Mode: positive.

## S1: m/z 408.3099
149.023  23 C8H5O3+, 185.068  20 C8H11NO4+•, 201.168  24, 309.150  30, 327.268  43 C23H35O+, 331.050  68, 331.263  22 C22H35O2+, 345.279  88 C23H37O2+, 355.257  56, 355.274  24, 373.277  100 C24H37O3+, 391.285  51 C24H39O4+, 391.298  21, 408.315  83 precursor
Annotation?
The ion is C24H42NO4+. Elutes at 0.9 min.

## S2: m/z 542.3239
86.096  1 C5H12N+, 104.107  4 C5H14NO+, 125.001  1, 184.073  26 C5H15NO4P+, 285.094  1, 448.155  13, 507.361  1, 524.316  7 C28H47NO6P+, 542.322  100 precursor
Which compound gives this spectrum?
[M+H]+ of LPC 20:5, C28H48NO7P (rule-based lipid annotation). Elutes at 1.0 min.

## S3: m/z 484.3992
185.127  6, 219.209  9, 283.248  7, 291.229  10, 305.247  6, 385.348  8 C27H45O+, 389.340  21 C26H45O2+, 403.357  43 C27H47O2+, 413.335  43, 421.368  14 C27H49O3+, 431.351  100 C28H47O3+, 449.362  74 C28H49O4+, 467.373  85 C28H51O5+, 484.406  14 precursor
Annotation?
Ion formula probably C28H54NO5+. Elutes at 1.1 min.

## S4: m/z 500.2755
100.117  2, 107.083  2, 137.095  2 C9H13O+, 149.150  2, 173.144  2, 199.175  1, 267.212  1 C20H27+, 285.218  2, 328.254  5, 346.933  5, 359.257  20 C23H35O3+, 429.355  3, 482.270  12 C25H41NO6P+, 500.281  100 precursor
What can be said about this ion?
Lipid: LPE 20:5 (C25H42NO7P, [M+H]+). Elutes at 1.1 min.

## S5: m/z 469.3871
85.030  3, 149.133  3, 263.239  4 C18H31O+, 291.233  20, 309.242  6 C19H33O3+, 349.168  8, 349.348  9 C24H45O+, 367.357  12 C24H47O2+, 397.348  15 C28H45O+, 405.375  4 C27H49O2+, 415.358  71 C28H47O2+, 433.368  83 C28H49O3+, 451.378  14 C28H51O4+, 469.388  100 precursor
Annotation?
Ion C28H53O5+, likely [M+H]+ of C28H52O5; structure open. Elutes at 1.6 min.

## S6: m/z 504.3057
173.019  1, 332.294  10 C22H38NO+, 363.291  40 C23H39O3+, 444.273  2, 445.276  1, 486.290  14, 504.307  100 precursor
What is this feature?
LPE 20:3, C25H46NO7P, [M+H]+; lysophosphatidylethanolamine by its class-specific fragments. Elutes at 1.7 min.

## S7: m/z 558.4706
189.164  7 C14H21+, 207.174  8 C14H23O+, 225.184  14, 245.228  10 C18H29+, 261.205  11 C14H29O4+, 263.237  18 C18H31O+, 281.247  100 C18H33O2+, 299.258  29 C18H35O3+, 317.269  52 C18H37O4+, 417.300  12, 505.426  36 C32H57O4+, 523.436  46 C32H59O5+, 541.448  25 C32H61O6+, 558.468  24 precursor
Best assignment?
Ion formula probably C32H64NO6+. Elutes at 2.0 min.

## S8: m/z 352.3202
67.057  5, 81.072  6, 95.088  6, 109.103  4, 135.116  4 C10H15+, 137.132  3 C10H17+, 148.891  3, 161.134  4 C12H17+, 232.984  12, 251.201  4 C16H27O2+, 293.003  6, 317.281  8, 335.296  66 C22H39O2+, 352.323  100 precursor
Best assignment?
The ion is C22H42NO2+. Elutes at 2.1 min.

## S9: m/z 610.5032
232.980  7, 277.214  11, 279.229  36, 295.226  13 C18H31O3+, 313.238  10 C18H33O4+, 389.337  7, 403.354  13, 419.372  7 C24H51O5+, 490.227  30, 550.248  8, 557.458  42 C36H61O4+, 575.470  100 C36H63O5+, 593.477  73 C36H65O6+, 610.505  21 precursor
Which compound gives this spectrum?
Ion C36H68NO6+, likely [M+NH4]+ of C36H64O6; structure open. Elutes at 2.4 min.

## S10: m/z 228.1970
55.055  9 C4H7+, 67.055  15 C5H7+, 81.072  10, 83.086  6 C6H11+, 95.086  26 C7H11+, 97.103  6 C7H13+, 109.101  13 C8H13+, 119.086  6 C9H11+, 133.102  9 C10H13+, 159.092  10, 175.148  38 C13H19+, 193.161  28, 211.167  20, 228.197  100 precursor
Best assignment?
The ion is C13H26NO2+. Elutes at 3.2 min.

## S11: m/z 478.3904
88.077  4, 100.112  4 C6H14N+, 116.970  6, 140.068  5, 164.070  6 C9H10NO2+, 176.073  7, 195.033  31, 365.309  6 C26H39N+•, 371.095  3, 414.374  6 C28H48NO+, 424.368  5, 442.366  24 C29H48NO2+, 460.382  40 C29H50NO3+, 478.391  100 precursor
What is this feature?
The ion is C29H52NO4+. Elutes at 3.5 min.

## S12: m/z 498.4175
139.077  3, 177.088  13, 347.271  6, 372.966  4, 399.360  10, 403.361  11 C27H47O2+, 417.374  8 C28H49O2+, 427.359  6 C29H47O2+, 445.370  42 C29H49O3+, 463.380  100 C29H51O4+, 481.385  4, 498.424  4
Best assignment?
Ion C29H56NO5+, likely [M+NH4]+ of C29H52O5; structure open. Elutes at 3.5 min.

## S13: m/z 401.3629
67.056  12, 81.071  4 C6H9+, 109.101  94 C8H13+, 127.111  15, 239.236  7 C16H31O+, 289.069  5, 296.955  5, 341.086  4, 365.340  61 C24H45O2+, 383.352  100 C24H47O3+
What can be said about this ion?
Ion C24H49O4+, likely [M+H]+ of C24H48O4; structure open. Elutes at 3.7 min.

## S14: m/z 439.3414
85.105  14, 135.115  12, 161.126  14, 239.149  12, 315.312  23, 333.297  20, 333.317  79 C23H41O+, 351.326  100 C23H43O2+, 361.313  34 C24H41O2+, 377.338  17, 379.331  13, 395.347  35, 421.355  16, 439.341  99 precursor
What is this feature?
The ion is C26H47O5+. Another ion of the same compound would help confirm this. Elutes at 4.1 min.

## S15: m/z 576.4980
137.133  3, 173.134  4, 279.232  64 C18H31O2+, 375.321  4, 447.348  4 C28H47O4+, 523.447  4, 541.459  13 C36H61O3+, 559.472  100 C36H63O4+, 576.498  65 precursor
What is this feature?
Ion C36H66NO4+, likely [M+NH4]+ of C36H62O4; structure open. Elutes at 4.1 min.

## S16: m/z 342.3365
57.072  8, 71.089  7, 139.112  6 C9H15O+, 149.132  9 C11H17+, 199.171  7 C12H23O2+, 227.202  10 C14H27O2+, 233.228  7, 241.214  10, 255.234  18 C16H31O2+, 269.247  7 C17H33O2+, 289.289  8 C21H37+, 307.299  17 C21H39O+, 325.311  100 C21H41O2+, 342.338  25 precursor
What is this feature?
The ion is C21H44NO2+. Elutes at 4.1 min.
Candidates for C21H40O2 [M+NH4]+, with the chance of each: 10-[(1R,2S)-2-octylcyclopropyl]decanoic acid, CCCCCCCCC1CC1CCCCCCCCCC(=O)O 0.10; something else 0.90

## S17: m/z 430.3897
98.098  1 C6H12N+, 156.138  4 C9H18NO+, 174.149  12 C9H20NO2+, 297.278  15 C19H37O2+, 309.288  1, 311.290  1, 372.055  1, 384.335  1, 412.373  1, 413.328  1, 413.359  1, 413.378  1, 430.390  100 precursor
What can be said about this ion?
Ion C25H52NO4+, likely [M+H]+ of C25H51NO4; structure open. Elutes at 4.2 min.
Candidates for C25H51NO4 [M+H]+, with the chance of each: CCCCCCCCCCCCCCCC(=O)OC(C)CN(CC(C)O)CC(C)O (in silico) 0.17; something else 0.83

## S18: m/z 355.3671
69.072  4, 83.086  4, 97.102  3, 135.117  4, 149.132  3, 303.305  14, 321.316  23, 338.342  100 C22H44NO+
Identity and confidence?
Ion formula probably C22H47N2O+. Elutes at 4.6 min.

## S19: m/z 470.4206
227.202  11 C14H27O2+, 270.245  100 C16H32NO2+, 288.255  7 C16H34NO3+, 470.422  39 precursor
Best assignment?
Ion C28H56NO4+, likely [M+H]+ of C28H55NO4; structure open. Elutes at 4.8 min.
Candidates for C28H55NO4 [M+H]+, with the chance of each: 2-[dodecanoyl(2-hydroxyethyl)amino]ethyl dodecanoate, CCCCCCCCCCCC(=O)OCCN(CCO)C(=O)CCCCCCCCCCC 0.43; 2-(2-dodecanoyloxyethylamino)ethyl dodecanoate, CCCCCCCCCCCC(=O)OCCNCCOC(=O)CCCCCCCCCCC 0.08; something else 0.49

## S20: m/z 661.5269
184.074  64 C5H15NO4P+, 661.526  100 precursor
Which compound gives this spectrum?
Ion C36H74N2O6P+, likely [M+H]+ of C36H73N2O6P; structure open. Elutes at 4.8 min.

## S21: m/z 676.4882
184.074  36 C5H15NO4P+, 557.164  3, 616.175  61, 676.490  100 precursor
Annotation?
PC 28:1, C36H70NO8P, [M+H]+; phosphatidylcholine by its class-specific fragments. Elutes at 4.8 min.

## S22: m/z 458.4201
59.063  1, 98.097  1 C6H12N+, 156.139  3 C9H18NO+, 174.149  13 C9H20NO2+, 325.311  15 C21H41O2+, 440.412  1 C27H54NO3+, 458.420  100 precursor
Which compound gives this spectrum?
Ion C27H56NO4+, likely [M+H]+ of C27H55NO4; structure open. Elutes at 5.1 min.
Candidates for C27H55NO4 [M+H]+, with the chance of each: CCCCCCCCCCCCCCCCCC(=O)OC(C)CN(CC(C)O)CC(C)O (in silico) 0.10; something else 0.90

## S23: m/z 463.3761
125.063  6, 137.063  9, 177.090  21, 195.035  8, 341.022  7, 399.365  15, 403.360  33 C27H47O2+, 417.386  4, 427.336  7, 427.359  10, 430.100  10, 430.126  5, 445.368  76 C27H50NaO3+, 463.376  100 precursor
What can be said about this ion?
The ion is C27H52NaO4+. Another ion of the same compound would help confirm this. Elutes at 5.1 min.

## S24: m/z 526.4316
89.059  2, 89.065  1, 133.085  3, 327.200  6 C14H31O8+, 509.404  13 C27H57O8+, 526.431  100 precursor
What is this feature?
Ion C27H60NO8+, likely [M+NH4]+ of C27H56O8; structure open. Elutes at 5.2 min.
Candidates for C27H56O8 [M+NH4]+, with the chance of each: CCCCCCCCCCCCCOCCOCCOCCOCCOCCOCCOCCO 0.32; CC(C)CCCCCCCCCCOCCOCCOCCOCCOCCOCCOCCO 0.08; something else 0.60

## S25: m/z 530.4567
100.113  4, 167.069  10, 431.350  100 C28H47O3+, 530.452  25 precursor
Identity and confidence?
The ion is C34H60NO3+. Elutes at 5.6 min.

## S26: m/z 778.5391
184.074  19 C5H15NO4P+, 281.054  1, 355.074  3, 356.070  2, 357.067  3, 371.099  3, 373.102  3, 430.090  1, 431.092  1, 445.123  1, 447.112  1, 505.106  2, 743.194  3, 778.537  100 precursor
What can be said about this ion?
Ion C44H77NO8P+, likely [M+H]+ of C44H76NO8P; structure open. Class: Glycerophospholipids. Elutes at 5.6 min.

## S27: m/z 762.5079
184.073  78 C5H15NO4P+, 310.311  5 C20H40NO+, 311.319  3, 337.282  5, 621.490  100 C41H65O4+, 704.525  55, 740.268  4, 760.097  3
Best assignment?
The ion is C43H73NO8P+. Elutes at 5.7 min.

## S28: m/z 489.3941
131.084  6, 137.098  4 C9H13O+, 149.097  5 C10H13O+, 165.091  6 C10H13O2+, 177.091  20 C11H13O2+, 191.144  4 C13H19O+, 233.154  5 C15H21O2+, 247.170  4 C16H23O2+, 373.311  4 C25H41O2+, 383.368  5 C28H47+, 411.362  5 C29H47O+, 429.373  89 C29H49O2+, 487.820  4, 489.396  100 precursor
Best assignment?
The ion is C31H53O4+. Elutes at 5.8 min.

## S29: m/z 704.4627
86.098  3, 125.000  8 C2H6O4P+, 184.074  100 C5H15NO4P+, 184.963  5, 185.076  41, 686.568  13, 702.321  8
Identity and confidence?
Level 3: PC O-32:8 | C40H66NO7P | [M+H]+. Sum composition; the individual chains are not resolved. Elutes at 5.9 min.

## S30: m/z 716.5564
184.073  19 C5H15NO4P+, 264.270  1 C18H34N+, 518.493  1 C34H64NO2+, 536.503  2 C34H66NO3+, 574.491  1, 575.494  10, 698.559  6, 716.554  100 precursor
What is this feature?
Lipid: PC O-32:2 (C40H78NO7P, [M+H]+). Only the total of carbons and double bonds is known. Elutes at 6.1 min.

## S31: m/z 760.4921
86.098  3, 125.000  8 C2H6O4P+, 184.074  100 C5H15NO4P+, 185.076  51, 186.078  31, 758.139  14
Identity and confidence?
The ion is best explained as C43H71NO8P+. Elutes at 6.3 min.

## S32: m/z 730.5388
184.074  27 C5H15NO4P+, 589.520  72 C38H69O4+, 730.539  100 precursor
Best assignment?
The ion is C40H77NO8P+. Class: Glycerophospholipids. Elutes at 6.6 min.

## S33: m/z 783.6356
146.981  3, 184.074  100 C5H15NO4P+, 185.076  3, 578.522  7, 599.500  3, 600.504  19, 724.495  29, 765.626  4 C45H86N2O5P+, 781.093  4
Annotation?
Ion C45H88N2O6P+, likely [M+H]+ of C45H87N2O6P; structure open. Elutes at 6.8 min.

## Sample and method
Sample origin: Homo sapiens
Study design: Plasma from patients with treatment-resistant depression undergoing electroconvulsive therapy was profiled by untargeted LC-MS. Samples were taken before the first ECT treatment and about 3 weeks later, before the tenth treatment, to look for biomarkers of treatment response.
Sample metadata: clinical group: treatment-resistant depression; treatment: electroconvulsive therapy; method: QTOF positive mode; material: blood plasma; time: baseline before first ECT
Data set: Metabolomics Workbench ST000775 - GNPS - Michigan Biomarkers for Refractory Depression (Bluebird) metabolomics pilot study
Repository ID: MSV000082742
